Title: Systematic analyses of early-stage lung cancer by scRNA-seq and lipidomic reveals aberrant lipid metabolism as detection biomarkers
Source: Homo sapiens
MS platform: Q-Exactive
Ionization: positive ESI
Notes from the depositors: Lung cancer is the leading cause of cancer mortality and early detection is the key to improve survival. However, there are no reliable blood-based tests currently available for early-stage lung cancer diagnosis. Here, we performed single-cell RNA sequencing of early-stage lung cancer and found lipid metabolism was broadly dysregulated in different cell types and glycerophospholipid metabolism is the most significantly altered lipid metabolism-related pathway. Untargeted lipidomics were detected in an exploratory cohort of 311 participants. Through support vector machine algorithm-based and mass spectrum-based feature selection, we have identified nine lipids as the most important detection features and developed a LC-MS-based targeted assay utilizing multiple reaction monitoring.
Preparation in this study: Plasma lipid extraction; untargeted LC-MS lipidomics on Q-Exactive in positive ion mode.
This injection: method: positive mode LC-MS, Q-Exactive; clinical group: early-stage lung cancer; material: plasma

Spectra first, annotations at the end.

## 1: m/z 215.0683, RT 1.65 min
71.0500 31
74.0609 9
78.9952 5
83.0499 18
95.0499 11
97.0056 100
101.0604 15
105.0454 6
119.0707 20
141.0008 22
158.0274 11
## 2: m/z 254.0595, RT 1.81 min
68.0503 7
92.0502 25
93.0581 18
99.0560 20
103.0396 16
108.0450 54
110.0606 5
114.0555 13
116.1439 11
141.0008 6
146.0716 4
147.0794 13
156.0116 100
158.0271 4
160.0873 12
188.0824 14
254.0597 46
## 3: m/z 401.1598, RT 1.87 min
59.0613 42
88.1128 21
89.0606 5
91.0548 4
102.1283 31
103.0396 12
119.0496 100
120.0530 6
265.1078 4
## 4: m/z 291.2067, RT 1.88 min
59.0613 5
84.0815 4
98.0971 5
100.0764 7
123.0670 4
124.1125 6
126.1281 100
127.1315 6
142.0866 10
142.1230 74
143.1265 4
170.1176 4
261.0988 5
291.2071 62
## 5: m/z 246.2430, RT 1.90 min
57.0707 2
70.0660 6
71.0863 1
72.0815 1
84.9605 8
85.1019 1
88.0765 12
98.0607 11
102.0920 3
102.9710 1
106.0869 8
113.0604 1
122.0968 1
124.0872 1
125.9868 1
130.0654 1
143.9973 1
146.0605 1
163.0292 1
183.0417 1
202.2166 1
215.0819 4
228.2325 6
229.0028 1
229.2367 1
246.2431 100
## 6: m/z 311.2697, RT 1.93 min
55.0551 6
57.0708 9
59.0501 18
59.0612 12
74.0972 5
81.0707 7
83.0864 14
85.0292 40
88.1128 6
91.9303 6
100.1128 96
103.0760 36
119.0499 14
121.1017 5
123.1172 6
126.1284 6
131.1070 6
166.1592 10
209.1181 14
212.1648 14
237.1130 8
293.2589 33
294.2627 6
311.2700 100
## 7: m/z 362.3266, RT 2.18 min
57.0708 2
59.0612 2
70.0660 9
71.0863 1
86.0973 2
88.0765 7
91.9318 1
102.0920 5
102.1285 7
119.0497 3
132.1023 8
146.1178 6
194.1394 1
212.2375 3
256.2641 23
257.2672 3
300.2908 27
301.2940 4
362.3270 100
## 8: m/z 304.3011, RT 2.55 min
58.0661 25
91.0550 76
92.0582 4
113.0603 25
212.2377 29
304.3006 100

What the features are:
1 (215.0683): C6H16O6P+; most likely C6H15O6P as [M+H]+. No structure assigned. Class: Organic phosphonic acids and derivatives.
Annotated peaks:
  71.0500 C4H7O+
  83.0499 C5H7O+
  95.0499 C6H7O+
  97.0056 CH6O3P+
  101.0604 C5H9O2+
  119.0707 C5H11O3+ loss of CH5O3P
Structure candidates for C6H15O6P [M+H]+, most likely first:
  CP(=O)(O)OCC(CO)(CO)CO (in silico) 19%
  CC(O)(CO)C(O)COP(C)(=O)O 3%
  other 78%
2 (254.0595): C10H12N3O3S+; most likely C10H11N3O3S as [M+H]+. No structure assigned. Class: Benzene and substituted derivatives.
Annotated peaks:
  68.0503 C4H6N+
  92.0502 C6H6N+
  93.0581 C6H7N+•
  99.0560 C4H7N2O+
  103.0396 C4H7O3+
  108.0450 C6H6NO+
  110.0606 C6H8NO+
  114.0555 C5H8NO2+
  141.0008 C6H5O2S+
  146.0716 C8H8N3+
  147.0794 C8H9N3+•
  156.0116 C6H6NO2S+ loss of C4H6N2O
  158.0271 C6H8NO2S+ loss of C4H4N2O
  160.0873 C9H10N3+ loss of CH2O3S
  188.0824 C10H10N3O+ loss of H2O2S
  254.0597 C10H12N3O3S+ (precursor)
3 (401.1598): C22H25O7+; most likely C22H24O7 as [M+H]+. No structure assigned. Class: Benzene and substituted derivatives.
Annotated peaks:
  89.0606 C4H9O2+
  91.0548 C7H7+
  103.0396 C4H7O3+
  119.0496 C8H7O+
  265.1078 C14H17O5+
Structure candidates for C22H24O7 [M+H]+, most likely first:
  Cc1ccc(C(=O)OCC2OC(O)C(C)(O)C2OC(=O)c2ccc(C)cc2)cc1 28%
  other 72%
4 (291.2067): C17H27N2O2+; most likely C17H26N2O2 as [M+H]+. No structure assigned.
Annotated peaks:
  59.0613 C2H7N2+
  84.0815 C5H10N+
  98.0971 C6H12N+
  100.0764 C5H10NO+
  124.1125 C8H14N+
  126.1281 C8H16N+
  142.0866 C7H12NO2+
  142.1230 C8H16NO+
  170.1176 C9H16NO2+
  291.2071 C17H27N2O2+ (precursor)
5 (246.2430): Composition C14H32NO2+; not identified further.
Annotated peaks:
  57.0707 C4H9+
  71.0863 C5H11+
  85.1019 C6H13+
  202.2166 C12H28NO+ loss of C2H4O
  228.2325 C14H30NO+ loss of H2O
  246.2431 C14H32NO2+ (precursor)
6 (311.2697): Ion formula probably C18H35N2O2+.
Annotated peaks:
  55.0551 C4H7+
  57.0708 C4H9+
  59.0501 C3H7O+
  59.0612 C2H7N2+
  74.0972 C4H12N+
  81.0707 C6H9+
  83.0864 C6H11+
  85.0292 C4H5O2+
  88.1128 C5H14N+
  100.1128 C6H14N+
  103.0760 C5H11O2+
  119.0499 C8H7O+
  121.1017 C9H13+
  123.1172 C9H15+
  126.1284 C8H16N+
  131.1070 C7H15O2+
  166.1592 C11H20N+
  212.1648 C12H22NO2+ loss of C6H13N
  293.2589 C18H33N2O+ loss of H2O
  311.2700 C18H35N2O2+ (precursor)
7 (362.3266): Composition C20H44NO4+; not identified further. Class: Organonitrogen compounds.
Annotated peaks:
  57.0708 C4H9+
  70.0660 C4H8N+
  71.0863 C5H11+
  86.0973 C5H12N+
  88.0765 C4H10NO+
  102.0920 C5H12NO+
  102.1285 C6H16N+
  132.1023 C6H14NO2+
  146.1178 C7H16NO2+
  194.1394 C8H20NO4+
  212.2375 C14H30N+
  256.2641 C16H34NO+
  300.2908 C18H38NO2+ loss of C2H6O2
  362.3270 C20H44NO4+ (precursor)
8 (304.3011): [M]+ of C21H38N: Benzododecinium, CCCCCCCCCCCC[N+](C)(C)Cc1ccccc1, or an isomer much like it. Class: Benzene and substituted derivatives.
Annotated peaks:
  58.0661 C3H8N+
  91.0550 C7H7+
  212.2377 C14H30N+ loss of C7H8
  304.3006 C21H38N+ (precursor)
Structure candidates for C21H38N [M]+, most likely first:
  Benzododecinium, CCCCCCCCCCCC[N+](C)(C)Cc1ccccc1 97%
  other 3%
